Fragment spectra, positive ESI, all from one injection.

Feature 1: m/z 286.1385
[183.1130 100](C9H15N2O2+) [72.0811 42](C4H10N+) [211.1078 16](C10H15N2O3+) [84.0445 15](C4H6NO+) [184.1162 10] [70.0655 10](C4H8N+) [269.0982 9] [76.0397 9](C2H6NO2+) [149.0123 8] [138.0910 6](C8H12NO+) [193.9970 5] [112.0867 5](C5H10N3+) [155.1179 5](C8H15N2O+) [97.0649 5](C6H9O+)
Interpretation: The ion is C12H20N3O5+. Confidence 1.00. It comes off at 0.8 min.
Structure candidates for C12H21N3O6 [M+H-H2O]+, most likely first: Glu-Val-Gly, CC(C)C(NC(=O)C(N)CCC(=O)O)C(=O)NCC(=O)O: 0.19 | something else: 0.81

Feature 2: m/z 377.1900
[341.1710 100](C16H25N2O6+) [293.1495 82](C15H21N2O4+) [216.1233 70](C10H18NO4+) [281.0739 62] [263.0635 55] [138.0527 41] [235.0694 36] [150.0914 30](C9H12NO+) [342.1740 29] [116.0704 27](C5H10NO2+) [359.1816 27](C16H27N2O7+) [137.0596 22](C8H9O2+) [377.1887 19](C16H29N2O8+ precursor) [215.1391 17](C10H19N2O3+)
Interpretation: C16H29N2O8+; most likely C16H28N2O8 as [M+H]+. No structure assigned. Confidence 0.92. It comes off at 0.7 min.

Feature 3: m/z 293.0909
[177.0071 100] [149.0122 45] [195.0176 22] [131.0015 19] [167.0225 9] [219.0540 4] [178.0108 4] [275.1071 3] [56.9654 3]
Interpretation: No confident match or formula. It comes off at 0.8 min.

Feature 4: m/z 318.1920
[318.1907 100](C15H28NO6+ precursor) [85.0286 57](C4H5O2+) [115.0755 37](C6H11O2+) [121.0649 32](C8H9O+) [145.0497 24](C6H9O4+) [69.0703 22](C5H9+) [157.0863 20](C8H13O3+) [112.0869 20] [97.0649 18](C6H9O+) [70.0655 18](C4H8N+) [60.0812 17](C3H10N+) [227.0234 15] [127.0390 12](C6H7O3+) [71.0495 12](C4H7O+)
Interpretation: Lipid: CAR 8:1;O2 (C15H27NO6, [M+H]+). Only the carbons, unsaturation and extra oxygens of the chain are known. It comes off at 0.7 min.

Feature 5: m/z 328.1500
[116.0707 100](C5H10NO2+) [70.0655 21](C4H8N+) [89.0598 20](C4H9O2+) [140.0704 13](C7H10NO2+) [134.0965 11](C9H12N+) [133.0859 9](C6H13O3+) [185.0921 8](C8H13N2O3+) [310.1288 7] [74.0603 6](C3H8NO+) [117.0739 5] [237.1346 4] [84.0446 4] [98.9842 4] [73.0287 4]
Interpretation: C14H22N3O6+; most likely C14H21N3O6 as [M+H]+. No structure assigned. Confidence 0.91. It comes off at 0.8 min.

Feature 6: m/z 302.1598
[302.1598 100](C14H24NO6+ precursor) [85.0286 88](C4H5O2+) [113.0597 45](C6H9O2+) [202.1077 39](C9H16NO4+) [105.0336 35](C7H5O+) [192.1017 35](C11H14NO2+) [197.0808 26](C10H13O4+) [60.0812 23](C3H10N+) [243.0861 22](C11H15O6+) [126.0550 21](C6H8NO2+) [180.0767 19] [71.0494 17](C4H7O+) [151.0393 17](C8H7O3+) [225.0763 16](C11H13O5+)
Interpretation: Lipid: CAR 7:2;O2 (C14H23NO6, [M+H]+). It comes off at 0.7 min.

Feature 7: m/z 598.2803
[126.0550 100](C6H8NO2+) [204.0867 84](C8H14NO5+) [233.1497 67](C10H21N2O4+) [186.0760 61](C8H12NO4+) [138.0549 41](C7H8NO2+) [144.0655 38](C6H10NO3+) [74.0604 27](C3H8NO+) [84.0445 21](C4H6NO+) [168.0656 18](C8H10NO3+) [366.1399 16](C14H24NO10+) [60.0449 13](C2H6NO+) [187.1437 9](C9H19N2O2+) [132.1020 9](C6H14NO2+) [98.0601 8](C5H8NO+)
Interpretation: C24H44N3O14+; most likely C24H43N3O14 as [M+H]+. No structure assigned. Confidence 1.00. It comes off at 0.7 min.
Structure candidates for C24H43N3O14 [M+H]+, most likely first: CCC(C)C(NC(=O)C(N)C(C)OC1OC(CO)C(O)C(OC2OC(CO)C(O)C(O)C2O)C1NC(C)=O)C(=O)O (in silico): 0.08 | CC(=O)NC1C(OC(C)C(N)C(=O)NC(CC(C)C)C(=O)O)OC(CO)C(O)C1OC1OC(CO)C(O)C(O)C1O (in silico): 0.04 | something else: 0.88

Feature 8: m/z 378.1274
[378.1272 100](C15H21N3NaO7+ precursor) [281.0741 41](C10H14N2NaO6+) [263.0637 33](C10H12N2NaO5+) [138.0525 25](C5H9NNaO2+) [235.0690 25](C9H12N2NaO4+) [341.1710 21] [293.1486 20] [216.1231 17](C10H18NO4+) [116.0708 8](C5H10NO2+) [342.1736 6] [294.1521 6] [359.1831 6] [264.0670 6] [150.0915 5](C9H12NO+)
Interpretation: C15H21N3NaO7+; most likely C15H21N3O7 as [M+Na]+. No structure assigned. Confidence 0.99. It comes off at 0.8 min.
Structure candidates for C15H21N3O7 [M+Na]+, most likely first: O=C(O)CCC(NC(=O)C1CCC(=O)N1)C(=O)N1CCCC1C(=O)O (in silico): 0.19 | something else: 0.81

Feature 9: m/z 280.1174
[234.1126 100](C13H16NO3+) [262.1073 78](C14H16NO4+) [280.1177 51](C14H18NO5+ precursor) [120.0808 49](C8H10N+) [261.1524 36] [131.0578 30] [243.1421 27] [215.1474 26] [132.0808 23](C9H10N+) [91.0543 21](C7H7+) [216.1023 19](C13H14NO2+) [156.0809 19](C11H10N+) [198.0914 17](C13H12NO+) [130.0652 16](C9H8N+)
Interpretation: The ion is C14H18NO5+. Confidence 0.99. It comes off at 0.6 min.

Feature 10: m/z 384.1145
[252.0726 100](C9H10N5O4+ (*n1cnc2c(NC(CC(=O)O)C(=O)O)ncnc21)) [384.1150 14](C14H18N5O8+ precursor) [253.0755 12] [234.0622 8] [162.0774 8] [136.0618 7] [206.0674 5] [192.0517 4] [188.0565 3]
Interpretation: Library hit: S-N6-succinyladenosine; C14H17N5O8; [M+H]+; O=C(O)CC(Nc1ncnc2c1ncn2C1OC(CO)C(O)C1O)C(=O)O. A positional isomer or stereoisomer could give the same spectrum. It comes off at 0.7 min.

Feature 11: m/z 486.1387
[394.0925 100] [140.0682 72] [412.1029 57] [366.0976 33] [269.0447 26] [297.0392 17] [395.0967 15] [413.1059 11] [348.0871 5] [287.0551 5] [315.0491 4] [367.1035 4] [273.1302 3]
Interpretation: Not annotated. It comes off at 0.8 min.

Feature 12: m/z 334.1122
[202.0699 100](C7H9N5NaO+) [334.1120 34](C12H17N5NaO5+ precursor) [85.0286 17](C4H5O2+) [137.0598 15](C8H9O2+) [203.0733 8] [149.0599 8](C9H9O2+) [150.0636 7](C5H9N3NaO+) [60.0813 4]
Interpretation: C12H17N5NaO5+; most likely C12H17N5O5 as [M+Na]+. No structure assigned. Confidence 0.91. It comes off at 0.7 min.
Structure candidates for C12H17N5O5 [M+Na]+, most likely first: N2,N2-Dimethylguanosine, CN(C)c1nc2c(ncn2C2OC(CO)C(O)C2O)c(=O)[nH]1: 0.30 | CCNc1nc2c(ncn2C2OC(CO)C(O)C2O)c(=O)[nH]1: 0.04 | something else: 0.66

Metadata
Species: Homo sapiens
Mass spectrometer: Q Exactive
Time: day 5
Extract: ethanol-water (9:1)
Material: feces
Method: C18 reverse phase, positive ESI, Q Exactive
Tags: SEED, untargeted metabolomics, fecal
Accession: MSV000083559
